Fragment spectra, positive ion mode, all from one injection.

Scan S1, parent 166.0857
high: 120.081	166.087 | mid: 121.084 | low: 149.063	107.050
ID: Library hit: Phenylalanine; C9H11NO2; [M+H]+; NC(Cc1ccccc1)C(=O)O. Belongs to Organic acids and derivatives / Carboxylic acids and derivatives. tR 0.5 min.

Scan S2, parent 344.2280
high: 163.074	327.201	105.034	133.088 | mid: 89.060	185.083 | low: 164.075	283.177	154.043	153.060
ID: Ion formula C14H34NO8+; adduct and structure open. Likely class: Organooxygen compounds. Confidence 1.00. tR 2.1 min.

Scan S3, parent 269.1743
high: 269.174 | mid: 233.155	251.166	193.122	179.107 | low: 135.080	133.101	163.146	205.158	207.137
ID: Likely formula C15H24O4 ([M+H]+, ion C15H25O4+). Confidence 0.86. tR 2.2 min.
Chance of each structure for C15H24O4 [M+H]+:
  10% Deoxydihydro-artemisinin, CC1CCC2C(C)C(O)OC3OC4(C)CCC1C32O4
  3% CC1CCC2C(C)COC3OC4(C)CCC1C32OO4
  87% something else

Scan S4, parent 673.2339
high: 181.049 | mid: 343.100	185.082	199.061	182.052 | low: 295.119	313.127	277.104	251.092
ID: Ion formula C30H41O17+; adduct and structure open. Likely class: Tannins. Confidence 0.99. tR 2.9 min.

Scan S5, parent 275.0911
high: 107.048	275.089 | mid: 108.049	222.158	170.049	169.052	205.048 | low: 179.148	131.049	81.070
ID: Likely formula C15H14O5 ([M+H]+, ion C15H15O5+). Confidence 0.90. tR 3.1 min.
Chance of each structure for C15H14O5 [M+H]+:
  35% phloretin, O=C(CCc1ccc(O)cc1)c1c(O)cc(O)cc1O
  65% something else

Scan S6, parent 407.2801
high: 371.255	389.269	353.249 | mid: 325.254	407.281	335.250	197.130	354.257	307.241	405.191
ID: Ion formula C24H39O5+; adduct and structure open. Confidence 0.95. tR 3.8 min.

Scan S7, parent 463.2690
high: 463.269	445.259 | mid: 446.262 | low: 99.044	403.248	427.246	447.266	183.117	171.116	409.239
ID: Ion formula C26H39O7+; adduct and structure open. Confidence 0.99. tR 3.8 min.

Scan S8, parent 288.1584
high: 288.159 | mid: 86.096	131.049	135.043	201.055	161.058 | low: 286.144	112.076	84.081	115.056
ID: Likely formula C17H21NO3 ([M+H]+, ion C17H22NO3+). Likely class: Benzodioxoles. Confidence 0.96. tR 4.8 min.
Chance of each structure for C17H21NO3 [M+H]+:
  15% 5-(1,3-benzodioxol-5-yl)-1-piperidin-1-ylpent-4-en-1-one, O=C(CCC=Cc1ccc2c(c1)OCO2)N1CCCCC1 (in silico)
  85% something else

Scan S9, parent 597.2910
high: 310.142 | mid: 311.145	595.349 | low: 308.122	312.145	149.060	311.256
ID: Likely formula C17H21NO3 ([2M+Na]+, ion C34H42N2NaO6+). Another ion of the same compound would help confirm this. Confidence 0.92. tR 4.8 min.

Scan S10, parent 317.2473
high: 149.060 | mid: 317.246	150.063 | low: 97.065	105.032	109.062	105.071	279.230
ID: Ion formula C21H33O2+; adduct and structure open. Confidence 0.91. tR 5.1 min.
Chance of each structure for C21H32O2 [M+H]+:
  10% dodecyl 4-ethenylbenzoate, C=Cc1ccc(C(=O)OCCCCCCCCCCCC)cc1
  6% methyl 4-[(E)-tridec-1-enyl]benzoate, CCCCCCCCCCCC=Cc1ccc(C(=O)OC)cc1
  84% something else

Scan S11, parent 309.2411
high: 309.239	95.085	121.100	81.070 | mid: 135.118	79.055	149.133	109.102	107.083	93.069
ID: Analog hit: Avocadene 1-acetate | C=CCCCCCCCCCCCC(O)CC(O)COC(C)=O | [M+H-H2O]+ | delta -2.0157 | -H2. That gives C19H33O3+. The formula is firmer than the structure. tR 5.7 min.

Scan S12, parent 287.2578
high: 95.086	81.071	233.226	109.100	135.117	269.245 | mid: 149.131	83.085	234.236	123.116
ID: Tentative composition C17H35O3+. Confidence 0.74. tR 5.7 min.

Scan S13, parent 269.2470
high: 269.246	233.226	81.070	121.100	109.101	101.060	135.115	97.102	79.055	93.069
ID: Ion formula C17H33O2+; adduct and structure open. Confidence 1.00. tR 5.7 min.

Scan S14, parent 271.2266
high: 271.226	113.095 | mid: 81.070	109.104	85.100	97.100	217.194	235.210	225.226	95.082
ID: Ion formula C16H31O3+; adduct and structure open. Confidence 0.97. tR 5.9 min.

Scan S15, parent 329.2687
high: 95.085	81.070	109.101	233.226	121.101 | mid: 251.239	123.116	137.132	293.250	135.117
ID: [M+H]+, C19H36O4, C=CCCCCCCCCCCCC(O)CC(O)COC(C)=O, Avocadene 1-acetate [level 2] The spectrum does not separate it from Avocadene 2-acetate. (Lipids and lipid-like molecules / Fatty Acyls). tR 6.4 min.

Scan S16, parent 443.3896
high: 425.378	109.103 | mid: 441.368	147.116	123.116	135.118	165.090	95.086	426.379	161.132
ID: Ion formula C30H51O2+; adduct and structure open. Confidence 0.96. tR 7.7 min.

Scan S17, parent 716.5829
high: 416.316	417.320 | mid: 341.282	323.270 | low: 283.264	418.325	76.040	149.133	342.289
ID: Ion formula C44H78NO6+; adduct and structure open. Likely class: Steroids and steroid derivatives. Confidence 0.91. tR 9.0 min.

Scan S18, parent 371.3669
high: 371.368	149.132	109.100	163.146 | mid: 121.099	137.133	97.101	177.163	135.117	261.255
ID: Ion formula C27H47+; adduct and structure open. Confidence 0.99. tR 9.9 min.

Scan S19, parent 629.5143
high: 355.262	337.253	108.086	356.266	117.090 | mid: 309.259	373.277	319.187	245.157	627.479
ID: Ion formula C40H69O5+; adduct and structure open. Likely class: Steroids and steroid derivatives. Confidence 0.92. tR 9.9 min.

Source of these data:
Organism: Homo sapiens
Acquired on: maXis
Sample: material: feces
Study: Danone fermentation study
MassIVE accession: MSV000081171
